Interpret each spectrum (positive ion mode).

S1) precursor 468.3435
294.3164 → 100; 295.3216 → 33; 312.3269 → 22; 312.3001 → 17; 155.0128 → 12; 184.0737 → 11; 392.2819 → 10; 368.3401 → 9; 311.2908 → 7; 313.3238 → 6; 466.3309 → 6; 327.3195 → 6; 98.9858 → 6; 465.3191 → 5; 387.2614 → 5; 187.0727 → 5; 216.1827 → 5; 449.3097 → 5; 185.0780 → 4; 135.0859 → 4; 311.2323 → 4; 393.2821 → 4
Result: The ion is C23H51NO6P+. Class: Glycerophospholipids. Estimated probability 0.99. Eluted at 397 s.
Peak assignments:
m/z 294.3164 C20H40N+
m/z 311.2323 C15H36O4P+
m/z 311.2908 C20H39O2+
m/z 312.3269 C20H42NO+
m/z 387.2614 C21H40O4P+ (C2H11NO2 lost)

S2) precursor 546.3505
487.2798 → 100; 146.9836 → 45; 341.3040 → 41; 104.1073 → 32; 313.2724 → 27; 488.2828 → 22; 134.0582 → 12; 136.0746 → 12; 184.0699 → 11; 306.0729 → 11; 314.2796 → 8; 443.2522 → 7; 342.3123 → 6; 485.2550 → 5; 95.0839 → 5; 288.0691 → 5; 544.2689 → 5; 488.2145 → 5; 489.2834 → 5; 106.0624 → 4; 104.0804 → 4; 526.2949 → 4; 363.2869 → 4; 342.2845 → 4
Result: Tentative: LPC 18:0 (C26H54NO7P, [M+Na]+). Class: lysophosphatidylcholine. Eluted at 415 s.
Peak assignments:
m/z 104.1073 C5H14NO+
m/z 146.9836 C4H4O4P+
m/z 341.3040 C21H41O3+
m/z 443.2522 C21H41NaO6P+
m/z 487.2798 C23H45NaO7P+ (C3H9N lost)

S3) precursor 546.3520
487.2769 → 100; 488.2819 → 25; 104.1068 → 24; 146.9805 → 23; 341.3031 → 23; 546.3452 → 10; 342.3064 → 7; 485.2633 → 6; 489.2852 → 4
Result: Level 3: C26H54NO7P | [M+Na]+ | LPC 18:0 or isomer. Class: lysophosphatidylcholine. Eluted at 431 s.
Peak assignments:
m/z 104.1068 C5H14NO+
m/z 146.9805 C2H5NaO4P+
m/z 341.3031 C21H41O3+
m/z 487.2769 C23H45NaO7P+ (C3H9N lost)

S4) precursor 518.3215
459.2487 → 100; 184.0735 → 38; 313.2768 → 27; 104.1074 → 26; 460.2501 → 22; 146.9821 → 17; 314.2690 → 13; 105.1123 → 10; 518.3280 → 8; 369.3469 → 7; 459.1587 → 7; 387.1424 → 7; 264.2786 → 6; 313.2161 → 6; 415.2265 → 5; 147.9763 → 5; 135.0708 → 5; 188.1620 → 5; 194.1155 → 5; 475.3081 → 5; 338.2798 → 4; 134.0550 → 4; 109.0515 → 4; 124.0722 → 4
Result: [M+Na]+ of LPC 16:0, C24H50NO7P. Estimated probability 0.93. Eluted at 443 s.
Peak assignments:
m/z 104.1074 C5H14NO+
m/z 124.0722 C5H11NNaO+
m/z 147.9763 CH4NNaO4P+
m/z 188.1620 C10H22NO2+
m/z 313.2161 C21H29O2+
m/z 314.2690 C18H36NO3+
m/z 459.2487 C21H41NaO7P+ (C3H9N lost)

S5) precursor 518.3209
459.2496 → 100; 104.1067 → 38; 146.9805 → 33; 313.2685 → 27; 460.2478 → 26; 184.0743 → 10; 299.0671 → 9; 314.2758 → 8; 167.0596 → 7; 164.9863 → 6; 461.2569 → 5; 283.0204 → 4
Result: [M+Na]+ of LPC 16:0, C24H50NO7P. Estimated probability 0.93. Eluted at 457 s.
Peak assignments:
m/z 104.1067 C5H14NO+
m/z 146.9805 C2H5NaO4P+
m/z 184.0743 C12H10NO+
m/z 459.2496 C21H41NaO7P+ (C3H9N lost)

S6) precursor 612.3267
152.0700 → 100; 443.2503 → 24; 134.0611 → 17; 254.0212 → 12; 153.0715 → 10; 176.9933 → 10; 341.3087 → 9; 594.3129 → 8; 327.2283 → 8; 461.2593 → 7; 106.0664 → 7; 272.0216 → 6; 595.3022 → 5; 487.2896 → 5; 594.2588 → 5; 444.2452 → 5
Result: Formula C32H40F3N7O2 ([M+H]+), rings plus double bonds: 15. No structure assigned. Eluted at 471 s.
Peak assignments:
m/z 106.0664 C4H9FNO+
m/z 134.0611 C5H9FNO2+
m/z 152.0700 C8H10NO2+
m/z 594.3129 C32H39F3N7O+ (H2O lost)
m/z 595.3022 C32H38F3N6O2+ (NH3 lost)

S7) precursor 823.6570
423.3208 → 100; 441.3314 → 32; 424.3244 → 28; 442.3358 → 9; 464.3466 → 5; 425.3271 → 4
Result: The ion is C54H88NaO4+. Class: Steroids and steroid derivatives. Estimated probability 0.94. Eluted at 479 s.

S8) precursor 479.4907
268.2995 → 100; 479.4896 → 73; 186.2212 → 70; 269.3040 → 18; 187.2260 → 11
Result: Likely formula C31H62N2O ([M+H]+, ion C31H63N2O+). Estimated probability 0.93. Eluted at 576 s.
Peak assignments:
m/z 186.2212 C12H28N+
m/z 268.2995 C18H38N+
m/z 479.4896 C31H63N2O+ precursor
Candidates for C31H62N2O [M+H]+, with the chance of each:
CCCCCCCCC=CCCCCCCCCNC(=O)NCCCCCCCCCCCC (in silico) 18%
not listed 82%

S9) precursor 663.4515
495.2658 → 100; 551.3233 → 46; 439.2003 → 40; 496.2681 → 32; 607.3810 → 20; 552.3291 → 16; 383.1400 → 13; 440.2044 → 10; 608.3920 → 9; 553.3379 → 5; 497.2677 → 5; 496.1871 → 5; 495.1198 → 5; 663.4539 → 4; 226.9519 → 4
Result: [M+H]+ of C42H63O4P. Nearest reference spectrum Tris(2,4-di-tert-butylphenyl)phosphate, CC(C)(C)c1ccc(OP(=O)(Oc2ccc(C(C)(C)C)cc2C(C)(C)C)Oc2ccc(C(C)(C)C)cc2C(C)(C)C)c(C(C)(C)C)c1; the fit is partial, so an isomer is as likely. (Organic acids and derivatives / Organic phosphoric acids and derivatives). Eluted at 588 s.
Peak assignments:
m/z 383.1400 C22H24O4P+
m/z 439.2003 C26H32O4P+
m/z 495.2658 C30H40O4P+
m/z 553.3379 C34H50O4P+
m/z 663.4539 C42H64O4P+ precursor

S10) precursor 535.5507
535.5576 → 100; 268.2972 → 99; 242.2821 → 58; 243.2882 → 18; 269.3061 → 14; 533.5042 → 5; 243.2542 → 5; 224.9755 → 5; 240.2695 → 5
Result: Likely formula C35H70N2O ([M+H]+, ion C35H71N2O+). Estimated probability 0.91. Eluted at 653 s.
Peak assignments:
m/z 240.2695 C16H34N+
m/z 242.2821 C16H36N+
m/z 268.2972 C18H38N+
m/z 535.5576 C35H71N2O+ precursor
Candidates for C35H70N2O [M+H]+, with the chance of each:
CCCCCCCCC=CCCCCCCCCNC(=O)NCCCCCCCCCCCCCCCC (in silico) 20%
not listed 80%

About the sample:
Source given for the study: animalia
Acquired on: maXis
Preparation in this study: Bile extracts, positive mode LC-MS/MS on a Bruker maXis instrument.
Material: bile
Method: positive mode LC-MS/MS, maXis
Dataset: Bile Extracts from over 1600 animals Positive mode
